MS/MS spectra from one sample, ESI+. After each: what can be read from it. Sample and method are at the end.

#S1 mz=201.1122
67.0547 (87, C5H7+), 81.0701 (125, C6H9+), 91.0543 (147, C7H7+), 93.0700 (146, C7H9+), 95.0856 (352, C7H11+), 97.0649 (95, C6H9O+), 101.0234 (146), 109.1013 (217, C8H13+ loss of C2H4O4), 119.0856 (999, C9H11+ loss of CH6O4), 123.0805 (202), 137.0962 (978, C9H13O+ loss of CH2O2 + H2O), 147.0805 (108, C10H11O+ loss of 3 H2O), 165.0911 (140, C10H13O2+ loss of 2 H2O), 201.1121 (434, C10H17O4+ precursor)
Level 3: related to the [M+H]+ ion of Azelaic acid, O=C(O)CCCCCCCC(=O)O, with +C (+12.0000 Da). That gives C10H16O4 ([M+H]+). The link is tentative. RT = 2.6 min

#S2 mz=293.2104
71.0496 (540, C4H7O+), 81.0701 (468, C6H9+), 93.0700 (452, C7H9+), 95.0857 (460, C7H11+), 99.0442 (949, C5H7O2+), 107.0856 (677, C8H11+), 109.0650 (627, C7H9O+), 109.1013 (442, C8H13+), 123.0806 (737), 125.0963 (592), 127.1119 (999, C8H15O+), 149.0963 (558, C10H13O+), 155.1067 (563, C9H15O2+), 189.1274 (414, C13H17O+)
Ion formula C18H29O3+; adduct and structure open. Estimated probability 1.00. RT = 2.5 min

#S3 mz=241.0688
95.0492 (228, C6H7O+), 95.0857 (219, C7H11+), 99.0442 (999, C5H7O2+), 107.0856 (307), 121.1013 (220), 123.0806 (316), 125.0962 (265), 137.0962 (229), 163.1120 (283), 181.0477 (459, C7H10NaO4+ loss of C2H4O2), 183.1018 (414), 205.1225 (304), 223.1330 (327), 241.0687 (278, C9H14NaO6+ precursor)
C9H14NaO6+; most likely C9H14O6 as [M+Na]+. No structure assigned. Estimated probability 0.98. RT = 2.6 min

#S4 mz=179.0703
55.0184 (253, C3H3O+), 91.0543 (124, C7H7+ benzyl/tropylium), 105.0699 (157, C8H9+ loss of C2H2O3), 119.0492 (364, C8H7O+ loss of C2H4O2), 133.0648 (225, C9H9O+ loss of CH2O2), 146.0363 (44), 147.0441 (999, C9H7O2+ coumaroyl acylium), 161.0598 (617, C10H9O2+ loss of H2O), 179.0704 (573, C10H11O3+ precursor)
[M+H]+, C10H10O3, COc1cc(C=CC=O)ccc1O, Coniferyl aldehyde [level 2]. RT = 2.7 min

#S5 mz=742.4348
70.0654 (701, C4H8N+), 72.0811 (82, C4H10N+), 86.0965 (91, C5H12N+), 183.1492 (686, C10H19N2O+), 185.1649 (111, C10H21N2O+), 187.1077 (154, C8H15N2O3+), 211.1442 (999, C11H19N2O2+), 215.1029 (96), 310.2119 (400, C16H28N3O3+), 312.1548 (173, C14H22N3O5+), 423.2967 (72), 425.2396 (152), 524.3080 (109), 528.3391 (91)
C34H60N7O11+; most likely C34H59N7O11 as [M+H]+. No structure assigned. Estimated probability 1.00. RT = 2.7 min

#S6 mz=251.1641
85.0650 (579, C5H9O+), 93.0700 (999, C7H9+), 99.0441 (423, C5H7O2+), 109.0649 (850, C7H9O+), 111.0805 (545, C7H11O+), 123.0805 (825), 125.0961 (420), 133.1012 (977), 151.1119 (603, C10H15O+), 169.0863 (535, C9H13O3+ loss of C6H10), 169.1225 (979, C10H17O2+ loss of C5H6O), 175.1118 (472, C12H15O+ loss of C3H8O2), 233.1538 (493, C15H21O2+ loss of H2O), 251.1654 (846, C15H23O3+ precursor)
Ion formula C15H23O3+; adduct and structure open. Estimated probability 1.00. RT = 2.6 min

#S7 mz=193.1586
93.0700 (153, C7H9+), 95.0856 (282, C7H11+ loss of C6H10O), 105.0700 (215, C8H9+ loss of C5H12O), 107.0856 (305, C8H11+ loss of C5H10O), 109.1012 (426, C8H13+ loss of C5H8O), 119.0856 (488, C9H11+ loss of C4H10O), 121.1012 (168), 123.0805 (162), 133.1012 (413), 135.1168 (999, C10H15+ loss of C3H6O), 137.0962 (150, C9H13O+ loss of C4H8), 161.0599 (163), 175.1483 (424, C13H19+ loss of H2O), 193.1586 (475, C13H21O+ precursor)
Ion formula C13H21O+; adduct and structure open. Estimated probability 1.00. RT = 2.7 min

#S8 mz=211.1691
69.0702 (135, C5H9+), 81.0701 (152, C6H9+), 95.0856 (338, C7H11+), 107.0856 (208, C8H11+), 109.1013 (999, C8H13+), 119.0856 (278), 121.1012 (135), 123.0805 (149), 133.1012 (245), 135.1169 (911, C10H15+ loss of C3H8O2), 137.0961 (180, C9H13O+ loss of C4H10O), 151.1482 (146, C11H19+ loss of C2H4O2), 175.1482 (316, C13H19+ loss of 2 H2O), 193.1587 (223, C13H21O+ loss of H2O)
C13H23O2+; most likely C13H22O2 as [M+H]+. No structure assigned. Estimated probability 0.83. RT = 2.7 min

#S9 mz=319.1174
99.0442 (64, C5H7O2+), 137.0599 (45, C8H9O2+), 149.0599 (346, C9H9O2+), 151.0392 (629, C8H7O3+), 177.0548 (999, C10H9O3+), 181.0650 (41, C13H9O+), 213.0914 (45, C14H13O2+), 241.0859 (69, C15H13O3+ loss of C2H6O3), 265.1434 (108), 273.1122 (112, C16H17O4+ loss of CH2O2), 301.1062 (70, C17H17O5+ loss of H2O)
C17H19O6+; most likely C17H18O6 as [M+H]+. No structure assigned. Estimated probability 0.97. RT = 2.5 min.
Chance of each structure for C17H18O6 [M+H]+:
  COc1cc(C(=O)C(CO)c2ccc(O)c(OC)c2)ccc1O (0.41)
  Erone, COc1cc(C(=O)C(CO)Oc2ccccc2OC)ccc1O (0.18)
  COc1ccc(C(=O)C(O)Cc2ccc(O)c(OC)c2)c(O)c1 (0.07)
  COc1ccc(O)c(C(=O)C(CO)c2ccc(OC)c(O)c2)c1 (0.04)
  none of these (0.30)

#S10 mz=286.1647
97.0648 (229, C6H9O+), 99.0442 (87, C5H7O2+), 101.0598 (206, C5H9O2+), 111.0805 (140, C7H11O+), 123.0805 (104), 125.0598 (999, C7H9O2+), 127.0754 (284, C7H11O2+), 129.0547 (110, C6H9O3+), 139.0754 (169, C8H11O2+), 205.1224 (101, C13H17O2+ loss of CH7NO3), 209.1173 (475, C12H17O3+ loss of C2H7NO2), 233.1174 (134, C14H17O3+ loss of 2 H2O + NH3), 251.1277 (756, C14H19O4+ loss of H2O + NH3), 269.1381 (917, C14H21O5+ loss of NH3)
C14H24NO5+; most likely C14H20O5 as [M+NH4]+. No structure assigned. Estimated probability 0.98. RT = 2.7 min.
Chance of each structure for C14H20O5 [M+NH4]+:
  CC1(C2CCC(C3(C)CCC(=O)O3)O2)CCC(=O)O1 (0.47)
  none of these (0.53)

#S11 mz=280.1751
55.0547 (53, C4H7+), 67.0546 (46, C5H7+), 83.0857 (94, C6H11+), 97.1013 (350, C7H13+), 107.0856 (91, C8H11+), 109.0761 (60), 125.0962 (575), 135.0804 (55), 153.0911 (50, C9H13O2+), 171.1017 (171, C9H15O3+), 189.1122 (648, C9H17O4+ loss of C3H9NO2), 227.1280 (999, C12H19O4+ loss of 2 H2O + NH3), 228.1314 (57), 245.1384 (784, C12H21O5+ loss of H2O + NH3)
C12H26NO6+; most likely C12H22O6 as [M+NH4]+. No structure assigned. Estimated probability 1.00. RT = 2.6 min

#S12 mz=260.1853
71.0495 (90), 99.0441 (107), 137.0962 (234, C9H13O+), 147.1169 (40, C11H15+), 149.0962 (94, C10H13O+), 165.1275 (55, C11H17O+ loss of C2H9NO3), 189.1274 (106, C13H17O+ loss of H9NO3), 207.1381 (999, C13H19O2+ loss of 2 H2O + NH3), 208.1415 (43), 225.1487 (586, C13H21O3+ loss of H2O + NH3)
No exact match. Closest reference: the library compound, CC(C)(O)C1CC=C(CCO)C(O)C1 ([M+NH4]+ 218.1751), shifted by +42.0106 (+C2H2O). Formula C13H22O4, [M+NH4]+. Treat the relationship as a lead only. RT = 2.7 min

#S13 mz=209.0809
55.0184 (791, C3H3O+), 93.0699 (155, C7H9+), 103.0543 (223, C8H7+), 119.0856 (129), 121.0648 (391, C8H9O+ loss of C3H4O3), 131.0492 (193, C9H7O+ loss of C2H6O3), 133.1012 (112), 145.0285 (405, C9H5O2+ loss of C2H8O2), 149.0598 (572, C9H9O2+ loss of C2H4O2), 153.0546 (149, C8H9O3+ loss of C3H4O), 177.0547 (999, C10H9O3+ loss of CH4O), 181.0860 (156), 191.0703 (543, C11H11O3+ loss of H2O), 209.0809 (695, C11H13O4+ precursor)
C11H12O4, [M+H]+: Sinapaldehyde or an isomer (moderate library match). COc1cc(C=CC=O)cc(OC)c1O. RT = 2.7 min

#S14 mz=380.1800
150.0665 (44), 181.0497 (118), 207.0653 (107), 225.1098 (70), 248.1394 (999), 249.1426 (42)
No annotation. RT = 2.7 min

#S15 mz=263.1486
55.0547 (157, C4H7+), 67.0546 (109, C5H7+), 81.0700 (69, C6H9+), 83.0856 (216, C6H11+), 97.1012 (763, C7H13+), 107.0855 (195, C8H11+), 125.0961 (999), 135.0804 (100), 143.1066 (65, C8H15O2+), 153.0910 (75, C9H13O2+), 171.1016 (179, C9H15O3+ loss of C3H8O3), 189.1121 (839, C9H17O4+ loss of C3H6O2), 227.1279 (904, C12H19O4+ loss of 2 H2O), 245.1382 (535, C12H21O5+ loss of H2O)
[M+H]+ of C12H22O6. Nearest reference: MG 9:1;O2; the fit is partial. RT = 2.6 min

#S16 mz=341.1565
95.0492 (89, C6H7O+), 97.0649 (89, C6H9O+), 99.0441 (195, C5H7O2+), 101.0597 (99, C5H9O2+), 107.0854 (99, C8H11+), 109.0649 (130, C7H9O+), 111.0805 (136, C7H11O+), 123.0804 (110), 125.0962 (89), 153.0910 (131, C9H13O2+), 267.1559 (104, C13H24NaO4+ loss of C2H2O3), 305.1743 (99), 323.2325 (177), 341.1573 (999, C15H26NaO7+ precursor)
C15H26NaO7+; most likely C15H26O7 as [M+Na]+. No structure assigned. This ion alone may not settle the call. Estimated probability 0.92. RT = 2.7 min

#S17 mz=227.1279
55.0548 (97, C4H7+), 67.0546 (139, C5H7+), 79.0545 (76, C6H7+), 81.0701 (65, C6H9+), 83.0857 (94, C6H11+), 93.0700 (60, C7H9+), 97.1013 (384, C7H13+), 107.0856 (143, C8H11+), 109.1012 (158, C8H13+), 125.0961 (548), 135.0804 (70), 171.1017 (78, C9H15O3+ loss of C3H4O), 189.1122 (275, C9H17O4+ loss of C3H2), 227.1280 (999, C12H19O4+ precursor)
Ion formula C12H19O4+; adduct and structure open. Estimated probability 1.00. RT = 2.6 min

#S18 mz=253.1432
85.0650 (506, C5H9O+), 95.0493 (552, C6H7O+), 95.0856 (580, C7H11+), 107.0856 (694, C8H11+), 109.0649 (999, C7H9O+), 123.0805 (514), 125.0599 (644, C7H9O2+), 127.0754 (546, C7H11O2+), 135.0805 (814), 175.1120 (933, C12H15O+ loss of C2H6O3), 209.1175 (836, C12H17O3+ loss of C2H4O), 217.1225 (740, C14H17O2+ loss of 2 H2O), 235.1324 (662, C14H19O3+ loss of H2O), 253.1419 (478, C14H21O4+ precursor)
Ion formula probably C14H21O4+. Estimated probability 0.88. RT = 2.6 min

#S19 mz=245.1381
55.0548 (163, C4H7+), 57.0340 (137, C3H5O+), 67.0546 (121, C5H7+), 81.0701 (119, C6H9+), 83.0857 (234, C6H11+), 97.1013 (813, C7H13+), 107.0856 (212, C8H11+), 125.0962 (999), 135.0805 (108), 153.0912 (96, C9H13O2+ loss of C3H8O3), 171.1017 (163, C9H15O3+ loss of C3H6O2), 189.1122 (765, C9H17O4+ loss of C3H4O), 227.1280 (394), 245.1382 (654, C12H21O5+ precursor)
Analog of Diethyl 2-methyl-3-oxosuccinate (CCOC(=O)C(=O)C(C)C(=O)OCC); mass difference +42.0470, +C3H6. That gives C12H20O5 ([M+H]+). The scaffold is a hypothesis. Co-elutes with S15, which gives this ion as a fragment: possibly formed in the source. RT = 2.7 min

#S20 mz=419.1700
107.0492 (113, C7H7O+), 145.0650 (85, C10H9O+), 167.0704 (639, C9H11O3+), 173.0598 (225, C11H9O2+), 187.0755 (78, C12H11O2+), 205.0861 (332, C12H13O3+), 217.0863 (303, C13H13O3+), 247.0965 (152, C14H15O4+), 315.0858 (571, C17H15O6+), 330.1096 (999, C18H18O6+•), 331.1142 (93), 343.1178 (98, C19H19O6+ loss of C3H8O2), 351.1230 (102, C21H19O5+ loss of CH8O3), 383.1495 (155)
Formula C22H26O8, ion [M+H]+. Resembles syringaresinol (COc1cc(C2OCC3C(c4cc(OC)c(O)c(OC)c4)OCC23)cc(OC)c1O) but not peak for peak; possibly an isomer. RT = 2.7 min

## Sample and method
Source: Homo sapiens
MS platform: Q Exactive
Run details: material: oral cavity; method: C18 positive ESI, Q Exactive; extract: ethanol-water (9:1); clinical group: healthy
Title: Amerindians UrbanizationGradient
